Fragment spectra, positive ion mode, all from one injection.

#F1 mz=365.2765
{"msms": [[95.0861, 1], [99.0445, 1], [109.1013, 1], [126.0527, 49, "C4H9NNaO2+"], [127.0561, 3], [183.1743, 1], [240.2320, 28, "C15H30NO+"], [241.2353, 6], [262.2139, 43, "C15H29NNaO+"], [263.2173, 9], [264.2209, 1], [307.2716, 54, "C17H36N2NaO+ (C2H2O2 lost)"], [308.2748, 14], [309.2785, 1], [321.2869, 1], [365.2773, 100, "C19H38N2NaO3+ precursor"]]}
Annotation?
[M+Na]+ of C19H38N2O3: Lauramidopropyl betaine, CCCCCCCCCCCC(=O)NCCC[N+](C)(C)CC(=O)[O-], or an isomer much like it. Likely class: Carboxylic acids and derivatives. Confidence 0.93. Observed at 4.3 min.
Structure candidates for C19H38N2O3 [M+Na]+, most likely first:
- Lauramidopropyl betaine, CCCCCCCCCCCC(=O)NCCC[N+](C)(C)CC(=O)[O-] 93%
- none of these 7%

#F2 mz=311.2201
{"msms": [[81.0705, 54, "C6H9+"], [93.0704, 56, "C7H9+"], [95.0860, 62, "C7H11+"], [99.0444, 48, "C5H7O2+"], [99.0809, 39, "C6H11O+"], [107.0495, 36, "C7H7O+"], [107.0859, 47, "C8H11+"], [109.1015, 52, "C8H13+"], [119.0857, 31, "C9H11+"], [121.1013, 38, "C9H13+"], [123.0806, 35], [125.0962, 47], [127.1119, 80, "C8H15O+"], [137.0961, 30, "C9H13O+"], [147.0440, 32, "C9H7O2+"], [147.1169, 30, "C11H15+"], [151.1117, 31, "C10H15O+"], [155.1065, 100, "C9H15O2+"], [165.1274, 37, "C11H17O+"], [209.1170, 37, "C12H17O3+"], [275.2002, 62, "C18H27O2+ (2 H2O lost)"], [293.2103, 76, "C18H29O3+ (H2O lost)"]]}
What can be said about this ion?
The ion is C18H31O4+. Confidence 1.00. Observed at 4.6 min.

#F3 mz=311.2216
{"msms": [[81.0705, 49, "C6H9+"], [83.0862, 27, "C6H11+"], [93.0704, 56, "C7H9+"], [95.0496, 30, "C6H7O+"], [95.0860, 93, "C7H11+"], [99.0445, 67, "C5H7O2+"], [99.0809, 40, "C6H11O+"], [107.0859, 53, "C8H11+"], [109.1015, 63, "C8H13+"], [111.0809, 31, "C7H11O+"], [119.0857, 34, "C9H11+"], [121.1014, 37, "C9H13+"], [123.0806, 42], [125.0964, 43], [127.1119, 63, "C8H15O+"], [133.1013, 47, "C10H13+"], [137.0962, 35, "C9H13O+"], [151.1118, 39, "C10H15O+"], [155.1066, 100, "C9H15O2+"], [165.1275, 29, "C11H17O+"], [275.2003, 53, "C18H27O2+ (2 H2O lost)"], [293.2105, 90, "C18H29O3+ (H2O lost)"]]}
Annotation?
The ion is C18H31O4+. Confidence 1.00. Observed at 4.7 min.

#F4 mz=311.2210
{"msms": [[81.0705, 44, "C6H9+"], [93.0704, 39, "C7H9+"], [95.0496, 25, "C6H7O+"], [95.0860, 56, "C7H11+"], [99.0808, 57, "C6H11O+"], [107.0859, 41, "C8H11+"], [109.1015, 48, "C8H13+"], [119.0857, 30, "C9H11+"], [121.1014, 29, "C9H13+"], [123.0806, 31], [125.0962, 39], [127.1118, 26, "C8H15O+"], [133.1012, 36, "C10H13+"], [137.0961, 31, "C9H13O+"], [139.1117, 27, "C9H15O+"], [151.1117, 38, "C10H15O+"], [155.1066, 43, "C9H15O2+"], [166.9562, 30], [177.1272, 28, "C12H17O+"], [179.1067, 28, "C11H15O2+"], [275.2000, 63, "C18H27O2+ (2 H2O lost)"], [293.2103, 100, "C18H29O3+ (H2O lost)"]]}
Annotation?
The ion is C18H31O4+. Confidence 1.00. Observed at 4.2 min.

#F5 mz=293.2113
{"msms": [[81.0705, 59, "C6H9+"], [93.0703, 57, "C7H9+"], [95.0860, 77, "C7H11+"], [99.0445, 47, "C5H7O2+"], [99.0809, 37, "C6H11O+"], [107.0858, 77, "C8H11+"], [109.0650, 37, "C7H9O+"], [109.1015, 52, "C8H13+"], [119.0856, 38, "C9H11+"], [121.1013, 81, "C9H13+"], [123.0806, 65], [125.0961, 61], [133.1012, 37, "C10H13+"], [135.1167, 48, "C10H15+"], [137.0961, 38, "C9H13O+"], [149.1325, 43, "C11H17+"], [151.1116, 41, "C10H15O+"], [171.1379, 36, "C10H19O2+"], [177.1636, 100, "C13H21+"], [275.2050, 44], [277.2204, 37], [293.2151, 45]]}
Identity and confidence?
The ion is C18H29O3+. Confidence 1.00. Observed at 4.5 min.

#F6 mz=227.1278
{"msms": [[79.0548, 9, "C6H7+"], [81.0705, 15, "C6H9+"], [83.0861, 17, "C6H11+"], [93.0704, 11, "C7H9+"], [95.0860, 20, "C7H11+"], [97.1016, 31, "C7H13+"], [107.0859, 16, "C8H11+"], [109.1015, 47, "C8H13+"], [121.1015, 9, "C9H13+"], [123.0806, 12], [125.0962, 40], [127.1120, 8, "C8H15O+"], [133.1011, 10, "C10H13+ (C2H6O4 lost)"], [135.0805, 7, "C9H11O+ (C3H8O3 lost)"], [151.1117, 13, "C10H15O+ (C2H4O3 lost)"], [167.0703, 11, "C9H11O3+ (C3H8O lost)"], [175.1507, 9], [189.1120, 25, "C9H17O4+ (C3H2 lost)"], [193.1224, 10], [209.1568, 12], [211.1326, 10], [227.1275, 100, "C12H19O4+ precursor"]]}
Best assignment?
The ion is C12H19O4+. Possibly formed in the source. Confidence 0.99. Observed at 4.1 min.

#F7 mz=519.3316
{"msms": [[81.0704, 4, "C6H9+"], [83.0861, 5, "C6H11+"], [93.0704, 3, "C7H9+"], [95.0859, 4, "C7H11+"], [97.1016, 7, "C7H13+"], [99.0445, 4, "C5H7O2+"], [107.0859, 7, "C8H11+"], [109.0652, 3, "C7H9O+"], [109.1015, 4, "C8H13+"], [111.0808, 4, "C7H11O+"], [121.1014, 3, "C9H13+"], [123.0806, 3], [125.0962, 13], [143.1065, 4, "C8H15O2+"], [184.0735, 8, "C9H12O4+•"], [189.1122, 8, "C9H17O4+"], [217.1428, 5, "C11H21O4+"], [227.1272, 5, "C12H19O4+"], [245.1375, 8], [387.2378, 7, "C20H35O7+"], [501.3196, 5, "C30H45O6+ (H2O lost)"], [519.3347, 100, "C30H47O7+ precursor"]]}
What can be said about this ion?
Formula C30H46O7 ([M+H]+), rings plus double bonds: 8. No structure assigned. Observed at 4.4 min.

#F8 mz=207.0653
{"msms": [[91.0547, 11, "C7H7+"], [93.0339, 5, "C6H5O+"], [93.0703, 7, "C7H9+"], [95.0495, 4, "C6H7O+"], [99.0444, 6, "C5H7O2+"], [106.0416, 8, "C7H6O+•"], [119.0493, 17, "C8H7O+ (C3H4O3 lost)"], [121.0649, 17, "C8H9O+ (C3H2O3 lost)"], [123.0806, 6], [125.0599, 4, "C7H9O2+ (C4H2O2 lost)"], [136.0518, 6, "C8H8O2+•"], [147.0440, 23, "C9H7O2+ (C2H4O2 lost)"], [149.0597, 22, "C9H9O2+ (C2H2O2 lost)"], [149.0960, 7], [151.0753, 17, "C9H11O2+ (C2O2 lost)"], [153.0908, 5], [164.0467, 23, "C9H8O3+•"], [177.0545, 12, "C10H9O3+ (CH2O lost)"], [179.0701, 30, "C10H11O3+ (CO lost)"], [181.0860, 5], [192.0416, 11, "C10H8O4+•"], [207.0651, 100, "C11H11O4+ precursor"]]}
Identity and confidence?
The ion is C11H11O4+. Confidence 1.00. Observed at 4.1 min.

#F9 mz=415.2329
{"msms": [[79.0548, 8, "C6H7+"], [81.0704, 8, "C6H9+"], [83.0861, 22, "C6H11+"], [93.0703, 5, "C7H9+"], [97.1016, 78, "C7H13+"], [98.1049, 7], [107.0858, 22, "C8H11+"], [111.0806, 4], [125.0962, 100], [126.0995, 9], [135.0804, 9, "C9H11O+"], [143.1066, 6, "C8H15O2+"], [153.0909, 7, "C9H13O2+"], [167.0702, 5, "C9H11O3+"], [171.1014, 14, "C9H15O3+"], [189.1120, 76, "C9H17O4+"], [190.1154, 8], [227.1275, 48, "C12H19O4+"], [228.1310, 8], [397.2217, 10, "C21H33O7+ (H2O lost)"], [398.2251, 3], [415.2324, 51, "C21H35O8+ precursor"]]}
Annotation?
The ion is C21H35O8+. Confidence 0.94. Observed at 4.0 min.

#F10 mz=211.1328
{"msms": [[81.0341, 100, "C5H5O+"], [81.0705, 40, "C6H9+"], [83.0497, 35, "C5H7O+"], [83.0861, 53, "C6H11+"], [91.0547, 26, "C7H7+"], [93.0704, 30, "C7H9+"], [95.0496, 53, "C6H7O+"], [95.0859, 30, "C7H11+"], [99.0444, 45, "C5H7O2+"], [105.0339, 57, "C7H5O+"], [105.0702, 27, "C8H9+"], [107.0859, 29, "C8H11+"], [111.0807, 25, "C7H11O+"], [119.0857, 31, "C9H11+ (C3H8O3 lost)"], [133.1012, 42, "C10H13+ (C2H6O3 lost)"], [147.1169, 31, "C11H15+ (CH2O2 + H2O lost)"], [149.0597, 96, "C9H9O2+ (C3H10O lost)"], [153.0909, 28, "C9H13O2+ (C3H6O lost)"], [157.1010, 32, "C12H13+ (3 H2O lost)"], [175.1116, 38, "C12H15O+ (2 H2O lost)"], [193.1223, 93, "C12H17O2+ (H2O lost)"], [211.1325, 57, "C12H19O3+ precursor"]]}
Identity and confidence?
Ion C12H19O3+, likely [M+H]+ of C12H18O3; structure open. Confidence 0.91. Observed at 4.2 min.
Structure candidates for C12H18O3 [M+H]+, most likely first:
- 2-furan-octanoic acid, O=C(O)CCCCCCCc1ccco1 21%
- none of these 79%

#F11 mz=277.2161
{"msms": [[81.0705, 72, "C6H9+"], [91.0547, 25, "C7H7+"], [93.0704, 50, "C7H9+"], [95.0860, 78, "C7H11+"], [105.0703, 40, "C8H9+"], [107.0859, 58, "C8H11+"], [109.0651, 38, "C7H9O+"], [109.1015, 49, "C8H13+"], [119.0858, 36, "C9H11+"], [121.1014, 100, "C9H13+"], [123.0807, 31], [125.0599, 25, "C7H9O2+"], [125.0962, 39], [133.1013, 33, "C10H13+"], [135.1169, 51, "C10H15+"], [147.1169, 26, "C11H15+"], [149.1326, 33, "C11H17+"], [175.1481, 42, "C13H19+"], [177.1638, 55, "C13H21+"], [208.0969, 23], [233.1325, 27], [277.2200, 27]]}
Which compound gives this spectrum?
The ion is C18H29O2+. Confidence 1.00. Observed at 4.5 min.

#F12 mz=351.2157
{"msms": [[81.0705, 9, "C6H9+"], [85.0654, 6, "C5H9O+"], [93.0704, 10, "C7H9+"], [95.0496, 5, "C6H7O+"], [95.0860, 9, "C7H11+"], [99.0444, 9], [107.0858, 9, "C8H11+"], [109.0651, 8, "C7H9O+"], [109.1015, 7, "C8H13+"], [111.0808, 6, "C7H11O+"], [119.0857, 8, "C9H11+"], [121.1014, 6, "C9H13+"], [123.0806, 9], [125.0963, 9], [133.1013, 7, "C10H13+"], [135.0804, 7, "C9H11O+"], [145.1013, 5, "C11H13+"], [149.0960, 7, "C10H13O+"], [165.0930, 5], [209.1197, 5], [333.2102, 6], [351.2144, 100, "C20H31O5+ precursor"]]}
What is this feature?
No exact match. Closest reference: FA 18:3;O2 ([M+H-H2O]+ 293.2111), shifted by +58.0055 (+C2H2O2). Ion formula C20H31O5+. The formula is firmer than the structure. Observed at 4.2 min.

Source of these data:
Listed for the study as a whole: Homo sapiens, environmental samples
Acquired on: Orbitrap (Q-Exactive)
Preparation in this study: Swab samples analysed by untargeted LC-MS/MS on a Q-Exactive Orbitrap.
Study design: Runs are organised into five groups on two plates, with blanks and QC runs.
Sample: material: swab
Repository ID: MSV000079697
